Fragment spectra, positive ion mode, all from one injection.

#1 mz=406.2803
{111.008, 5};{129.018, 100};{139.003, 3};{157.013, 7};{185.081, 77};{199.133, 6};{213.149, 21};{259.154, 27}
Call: C20H40NO7+; most likely C20H36O7 as [M+NH4]+. No structure assigned. Likely class: Carboxylic acids and derivatives. RT = 10.6 min.
Peaks:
- 259.154 C13H23O5+
- 213.149 C12H21O3+
- 199.133 C11H19O3+
- 185.081 C9H13O4+
- 157.013 C6H5O5+
- 129.018 C5H5O4+
- 111.008 C5H3O3+
Ranked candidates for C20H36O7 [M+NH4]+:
- CCCCCCOC(=O)C(O)(CC(=O)OCCCC)CC(=O)OCCCC (28%)
- CCCCCCOC(=O)CC(O)(CC(=O)OCCCC)C(=O)OCCCC (in silico) (15%)
- tributyl 2-ethoxypropane-1,2,3-tricarboxylate, CCCCOC(=O)CC(CC(=O)OCCCC)(OCC)C(=O)OCCCC (4%)
- something else (53%)

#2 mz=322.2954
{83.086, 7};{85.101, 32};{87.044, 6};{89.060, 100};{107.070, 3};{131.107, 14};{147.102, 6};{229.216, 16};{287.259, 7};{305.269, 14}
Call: C17H40NO4+; most likely C17H36O4 as [M+NH4]+. No structure assigned. Likely class: Organooxygen compounds. RT = 10.7 min.
Peaks:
- 305.269 C17H37O4+
- 287.259 C17H35O3+
- 229.216 C14H29O2+
- 147.102 C7H15O3+
- 131.107 C7H15O2+
- 87.044 C4H7O2+
- 85.101 C6H13+
- 83.086 C6H11+
Ranked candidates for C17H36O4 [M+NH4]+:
- CCCCCCCCCCOCCOCCOCC(C)O (in silico) (16%)
- something else (84%)

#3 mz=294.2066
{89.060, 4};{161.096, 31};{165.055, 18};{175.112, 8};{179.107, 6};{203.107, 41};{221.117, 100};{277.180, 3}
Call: Composition C17H28NO3+; not identified further. RT = 10.4 min.
Peaks:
- 221.117 C13H17O3+
- 179.107 C11H15O2+
- 175.112 C12H15O+
- 165.055 C9H9O3+
- 161.096 C11H13O+

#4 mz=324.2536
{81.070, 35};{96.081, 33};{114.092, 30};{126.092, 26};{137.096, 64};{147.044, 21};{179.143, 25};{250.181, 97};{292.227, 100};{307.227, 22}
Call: Composition C19H34NO3+; not identified further. RT = 10.6 min.
Peaks:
- 307.227 C19H31O3+
- 292.227 C18H30NO2+
- 250.181 C15H24NO2+
- 179.143 C12H19O+
- 147.044 C9H7O2+
- 137.096 C9H13O+
- 126.092 C7H12NO+
- 114.092 C6H12NO+
- 96.081 C6H10N+
- 81.070 C6H9+

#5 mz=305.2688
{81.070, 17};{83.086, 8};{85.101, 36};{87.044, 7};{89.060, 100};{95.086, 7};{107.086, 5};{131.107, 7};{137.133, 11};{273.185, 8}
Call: C17H37O4+; most likely C17H36O4 as [M+H]+. No structure assigned. RT = 10.7 min.
Peaks:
- 137.133 C10H17+
- 131.107 C7H15O2+
- 107.086 C8H11+
- 95.086 C7H11+
- 87.044 C4H7O2+
- 85.101 C6H13+
- 83.086 C6H11+
- 81.070 C6H9+
Ranked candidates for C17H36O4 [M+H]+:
- CCCCCCCCCCOCCOCCOCC(C)O (in silico) (17%)
- CCCCCCCCCCOCCOCCOCCCO (in silico) (3%)
- something else (80%)

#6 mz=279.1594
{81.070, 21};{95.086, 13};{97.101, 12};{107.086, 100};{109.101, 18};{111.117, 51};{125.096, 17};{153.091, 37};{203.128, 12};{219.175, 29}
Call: Composition C16H23O4+; not identified further. RT = 10.3 min.
Peaks:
- 203.128 C10H19O4+
- 153.091 C9H13O2+
- 125.096 C8H13O+
- 111.117 C8H15+
- 109.101 C8H13+
- 107.086 C8H11+
- 97.101 C7H13+
- 95.086 C7H11+
- 81.070 C6H9+

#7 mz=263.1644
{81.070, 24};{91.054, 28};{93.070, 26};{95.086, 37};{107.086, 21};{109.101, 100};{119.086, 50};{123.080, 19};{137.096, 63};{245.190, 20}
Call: Composition C16H23O3+; not identified further. RT = 10.5 min.
Peaks:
- 137.096 C9H13O+
- 123.080 C8H11O+
- 119.086 C9H11+
- 109.101 C8H13+
- 107.086 C8H11+
- 95.086 C7H11+
- 93.070 C7H9+
- 91.054 C7H7+
- 81.070 C6H9+

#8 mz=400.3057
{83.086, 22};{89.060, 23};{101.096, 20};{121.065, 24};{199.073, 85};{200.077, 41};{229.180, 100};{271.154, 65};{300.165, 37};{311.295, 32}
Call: C22H42NO5+; most likely C22H38O5 as [M+NH4]+. No structure assigned. RT = 10.5 min.
Peaks:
- 311.295 C20H39O2+
- 271.154 C14H23O5+
- 229.180 C13H25O3+
- 121.065 C8H9O+
- 101.096 C6H13O+
- 83.086 C6H11+
Ranked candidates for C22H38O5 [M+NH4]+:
- Triton X-45(n=4), CC(C)(C)CC(C)(C)c1ccc(OCCOCCOCCOCCO)cc1 (11%)
- something else (89%)

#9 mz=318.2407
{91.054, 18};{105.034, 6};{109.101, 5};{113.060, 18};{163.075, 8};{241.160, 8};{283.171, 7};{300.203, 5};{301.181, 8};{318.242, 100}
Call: Composition C18H33NNaO2+; not identified further. Another ion of the same compound would help confirm this. RT = 10.4 min.
Peaks:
- 318.242 C18H33NNaO2+ (precursor)
- 113.060 C6H9O2+
- 109.101 C8H13+
- 105.034 C7H5O+
- 91.054 C7H7+

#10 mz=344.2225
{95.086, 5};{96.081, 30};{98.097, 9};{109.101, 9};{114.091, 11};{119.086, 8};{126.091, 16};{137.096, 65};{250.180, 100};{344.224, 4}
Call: Composition C21H30NO3+; not identified further. RT = 10.4 min.
Peaks:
- 344.224 C21H30NO3+ (precursor)
- 250.180 C15H24NO2+
- 137.096 C9H13O+
- 126.091 C7H12NO+
- 119.086 C9H11+
- 114.091 C6H12NO+
- 109.101 C8H13+
- 98.097 C6H12N+
- 96.081 C6H10N+
- 95.086 C7H11+

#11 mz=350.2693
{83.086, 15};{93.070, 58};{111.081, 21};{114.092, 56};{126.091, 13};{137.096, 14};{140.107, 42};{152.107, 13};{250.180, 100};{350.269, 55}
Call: Composition C21H36NO3+; not identified further. RT = 10.4 min.
Peaks:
- 350.269 C21H36NO3+ (precursor)
- 250.180 C15H24NO2+
- 152.107 C9H14NO+
- 140.107 C8H14NO+
- 137.096 C9H13O+
- 126.091 C7H12NO+
- 114.092 C6H12NO+
- 111.081 C7H11O+
- 93.070 C7H9+
- 83.086 C6H11+

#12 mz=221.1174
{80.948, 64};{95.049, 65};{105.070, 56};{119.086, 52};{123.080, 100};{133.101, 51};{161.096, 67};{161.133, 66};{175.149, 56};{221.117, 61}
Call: Composition C13H17O3+; not identified further. RT = 10.5 min.
Peaks:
- 221.117 C13H17O3+ (precursor)
- 161.096 C11H13O+
- 133.101 C10H13+
- 123.080 C8H11O+
- 119.086 C9H11+
- 105.070 C8H9+
- 95.049 C6H7O+

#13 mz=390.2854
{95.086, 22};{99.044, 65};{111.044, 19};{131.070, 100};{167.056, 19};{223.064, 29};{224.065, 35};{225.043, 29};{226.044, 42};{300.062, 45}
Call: C20H40NO6+; most likely C20H36O6 as [M+NH4]+. No structure assigned. RT = 10.6 min.
Peaks:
- 167.056 C5H11O6+
- 131.070 C6H11O3+
- 111.044 C6H7O2+
- 99.044 C5H7O2+
- 95.086 C7H11+

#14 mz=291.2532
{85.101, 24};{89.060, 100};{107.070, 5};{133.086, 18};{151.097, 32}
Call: C16H35O4+; most likely C16H34O4 as [M+H]+. No structure assigned. RT = 10.4 min.
Peaks:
- 151.097 C6H15O4+
- 107.070 C4H11O3+
- 85.101 C6H13+
Ranked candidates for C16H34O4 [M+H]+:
- 2-[2-(2-decoxyethoxy)ethoxy]ethanol, CCCCCCCCCCOCCOCCOCCO (30%)
- 2-[2-[2-(8-methylnonoxy)ethoxy]ethoxy]ethanol, CC(C)CCCCCCCOCCOCCOCCO (16%)
- 2-[2-[2-(7-methylnonoxy)ethoxy]ethoxy]ethanol, CCC(C)CCCCCCOCCOCCOCCO (6%)
- 2-[2-[2-(3-methylnonoxy)ethoxy]ethoxy]ethanol, CCCCCCC(C)CCOCCOCCOCCO (6%)
- something else (42%)

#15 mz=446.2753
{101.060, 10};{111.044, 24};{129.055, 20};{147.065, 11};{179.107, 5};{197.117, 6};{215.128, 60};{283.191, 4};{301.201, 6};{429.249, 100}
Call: Composition C22H40NO8+; not identified further. RT = 10.3 min.
Peaks:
- 429.249 C22H37O8+
- 301.201 C16H29O5+
- 283.191 C16H27O4+
- 215.128 C11H19O4+
- 197.117 C11H17O3+
- 179.107 C11H15O2+
- 147.065 C6H11O4+
- 129.055 C6H9O3+
- 111.044 C6H7O2+
- 101.060 C5H9O2+

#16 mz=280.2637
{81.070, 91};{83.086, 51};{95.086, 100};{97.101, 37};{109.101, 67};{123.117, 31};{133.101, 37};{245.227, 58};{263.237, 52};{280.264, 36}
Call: Composition C18H34NO+; not identified further. RT = 10.7 min.
Peaks:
- 280.264 C18H34NO+ (precursor)
- 263.237 C18H31O+
- 245.227 C18H29+
- 133.101 C10H13+
- 123.117 C9H15+
- 109.101 C8H13+
- 97.101 C7H13+
- 95.086 C7H11+
- 83.086 C6H11+
- 81.070 C6H9+

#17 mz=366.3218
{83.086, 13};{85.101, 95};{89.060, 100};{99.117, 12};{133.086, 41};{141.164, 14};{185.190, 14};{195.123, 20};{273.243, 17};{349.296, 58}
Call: C19H44NO5+; most likely C19H40O5 as [M+NH4]+. No structure assigned. RT = 10.7 min.
Peaks:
- 349.296 C19H41O5+
- 273.243 C16H33O3+
- 195.123 C8H19O5+
- 185.190 C12H25O+
- 141.164 C10H21+
- 99.117 C7H15+
- 85.101 C6H13+
- 83.086 C6H11+

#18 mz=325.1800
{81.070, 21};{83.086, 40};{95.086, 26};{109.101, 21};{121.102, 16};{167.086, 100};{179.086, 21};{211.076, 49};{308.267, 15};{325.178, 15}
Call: Composition C21H25O3+; not identified further. RT = 10.7 min.
Peaks:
- 325.178 C21H25O3+ (precursor)
- 211.076 C14H11O2+
- 179.086 C14H11+
- 167.086 C13H11+
- 121.102 C9H13+
- 109.101 C8H13+
- 95.086 C7H11+
- 83.086 C6H11+
- 81.070 C6H9+

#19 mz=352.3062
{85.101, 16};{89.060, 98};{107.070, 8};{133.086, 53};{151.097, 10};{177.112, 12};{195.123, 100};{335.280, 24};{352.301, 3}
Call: C18H42NO5+; most likely C18H38O5 as [M+NH4]+. No structure assigned. RT = 10.4 min.
Peaks:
- 335.280 C18H39O5+
- 195.123 C8H19O5+
- 151.097 C6H15O4+
- 107.070 C4H11O3+
- 85.101 C6H13+
Ranked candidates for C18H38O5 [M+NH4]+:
- 2-[2-[2-(2-decoxyethoxy)ethoxy]ethoxy]ethanol, CCCCCCCCCCOCCOCCOCCOCCO (37%)
- 2-[2-[2-[2-(8-methylnonoxy)ethoxy]ethoxy]ethoxy]ethanol, CC(C)CCCCCCCOCCOCCOCCOCCO (5%)
- something else (58%)

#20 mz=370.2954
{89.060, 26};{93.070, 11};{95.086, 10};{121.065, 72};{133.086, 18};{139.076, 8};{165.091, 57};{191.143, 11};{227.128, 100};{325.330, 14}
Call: C21H40NO4+; most likely C21H36O4 as [M+NH4]+. No structure assigned. RT = 10.7 min.
Peaks:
- 227.128 C12H19O4+
- 191.143 C13H19O+
- 165.091 C10H13O2+
- 139.076 C8H11O2+
- 121.065 C8H9O+
- 95.086 C7H11+
- 93.070 C7H9+
Ranked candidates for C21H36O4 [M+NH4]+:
- CCCCCCC(C)(C)c1ccc(OCCOCCOCCO)cc1 (29%)
- something else (71%)

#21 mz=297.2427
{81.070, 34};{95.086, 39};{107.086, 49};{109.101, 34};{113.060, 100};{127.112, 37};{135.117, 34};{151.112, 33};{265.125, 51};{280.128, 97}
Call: Composition C18H33O3+; not identified further. RT = 10.6 min.
Peaks:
- 151.112 C10H15O+
- 135.117 C10H15+
- 127.112 C8H15O+
- 113.060 C6H9O2+
- 109.101 C8H13+
- 107.086 C8H11+
- 95.086 C7H11+
- 81.070 C6H9+

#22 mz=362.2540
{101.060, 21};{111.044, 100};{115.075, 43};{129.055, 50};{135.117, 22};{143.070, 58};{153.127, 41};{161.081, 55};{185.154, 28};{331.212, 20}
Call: Composition C18H36NO6+; not identified further. Likely class: Fatty Acyls. RT = 10.5 min.
Peaks:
- 331.212 C17H31O6+
- 185.154 C11H21O2+
- 161.081 C7H13O4+
- 153.127 C10H17O+
- 143.070 C7H11O3+
- 135.117 C10H15+
- 129.055 C6H9O3+
- 115.075 C6H11O2+
- 111.044 C6H7O2+
- 101.060 C5H9O2+

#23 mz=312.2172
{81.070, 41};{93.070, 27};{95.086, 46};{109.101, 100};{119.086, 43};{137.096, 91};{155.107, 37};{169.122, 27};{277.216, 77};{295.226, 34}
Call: Composition C17H30NO4+; not identified further. RT = 10.5 min.
Peaks:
- 169.122 C10H17O2+
- 155.107 C9H15O2+
- 137.096 C9H13O+
- 119.086 C9H11+
- 109.101 C8H13+
- 95.086 C7H11+
- 93.070 C7H9+
- 81.070 C6H9+

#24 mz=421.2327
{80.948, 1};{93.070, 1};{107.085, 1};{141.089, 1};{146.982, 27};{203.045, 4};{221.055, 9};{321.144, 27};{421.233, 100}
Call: C18H39NaO7P+; most likely C18H39O7P as [M+Na]+. No structure assigned. RT = 10.5 min.
Peaks:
- 421.233 C18H39NaO7P+ (precursor)
- 321.144 C12H27NaO6P+
- 221.055 C6H15NaO5P+
- 203.045 C6H13NaO4P+
- 146.982 C2H5NaO4P+
- 141.089 C6H14NaO2+
Ranked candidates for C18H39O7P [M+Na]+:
- Tri(butoxyethyl)phosphate, CCCCOCCOP(=O)(OCCOCCCC)OCCOCCCC (17%)
- something else (83%)

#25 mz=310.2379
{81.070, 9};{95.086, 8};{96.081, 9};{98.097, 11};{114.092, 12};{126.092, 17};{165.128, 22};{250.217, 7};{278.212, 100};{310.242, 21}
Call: Composition C18H32NO3+; not identified further. RT = 10.3 min.
Peaks:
- 278.212 C17H28NO2+
- 250.217 C16H28NO+
- 165.128 C11H17O+
- 126.092 C7H12NO+
- 114.092 C6H12NO+
- 98.097 C6H12N+
- 96.081 C6H10N+
- 95.086 C7H11+
- 81.070 C6H9+

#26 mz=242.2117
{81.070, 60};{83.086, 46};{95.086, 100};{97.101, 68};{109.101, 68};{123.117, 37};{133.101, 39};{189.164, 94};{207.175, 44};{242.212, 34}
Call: Composition C14H28NO2+; not identified further. RT = 10.6 min.
Peaks:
- 242.212 C14H28NO2+ (precursor)
- 207.175 C14H23O+
- 189.164 C14H21+
- 133.101 C10H13+
- 123.117 C9H15+
- 109.101 C8H13+
- 97.101 C7H13+
- 95.086 C7H11+
- 83.086 C6H11+
- 81.070 C6H9+

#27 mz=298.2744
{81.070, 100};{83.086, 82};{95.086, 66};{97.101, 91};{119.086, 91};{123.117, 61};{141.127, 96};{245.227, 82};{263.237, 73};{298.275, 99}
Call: Composition C18H36NO2+; not identified further. RT = 10.5 min.
Peaks:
- 298.275 C18H36NO2+ (precursor)
- 263.237 C18H31O+
- 245.227 C18H29+
- 141.127 C9H17O+
- 123.117 C9H15+
- 119.086 C9H11+
- 97.101 C7H13+
- 95.086 C7H11+
- 83.086 C6H11+
- 81.070 C6H9+

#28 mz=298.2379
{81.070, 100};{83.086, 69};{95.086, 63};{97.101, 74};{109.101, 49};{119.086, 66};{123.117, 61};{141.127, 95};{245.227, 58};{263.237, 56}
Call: Composition C17H32NO3+; not identified further. RT = 10.5 min.
Peaks:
- 141.127 C9H17O+
- 123.117 C9H15+
- 119.086 C9H11+
- 109.101 C8H13+
- 97.101 C7H13+
- 95.086 C7H11+
- 83.086 C6H11+
- 81.070 C6H9+

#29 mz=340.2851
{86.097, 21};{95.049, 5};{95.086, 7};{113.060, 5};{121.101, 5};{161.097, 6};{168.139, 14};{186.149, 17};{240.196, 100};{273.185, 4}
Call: Composition C20H38NO3+; not identified further. RT = 10.4 min.
Peaks:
- 240.196 C14H26NO2+
- 186.149 C10H20NO2+
- 168.139 C10H18NO+
- 161.097 C11H13O+
- 121.101 C9H13+
- 113.060 C6H9O2+
- 95.086 C7H11+
- 95.049 C6H7O+
- 86.097 C5H12N+

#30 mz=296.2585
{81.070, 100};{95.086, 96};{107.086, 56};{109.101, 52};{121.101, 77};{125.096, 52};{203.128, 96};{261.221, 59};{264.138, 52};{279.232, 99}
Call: Composition C18H34NO2+; not identified further. RT = 10.4 min.
Peaks:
- 279.232 C18H31O2+
- 261.221 C18H29O+
- 125.096 C8H13O+
- 121.101 C9H13+
- 109.101 C8H13+
- 107.086 C8H11+
- 95.086 C7H11+
- 81.070 C6H9+

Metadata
Source given for the study: environmental samples
Acquired on: Q Exactive
Material: reef water dissolved organic matter
Setting: coral reef
Project: Moorea2021 Diel PearlJam Recharge
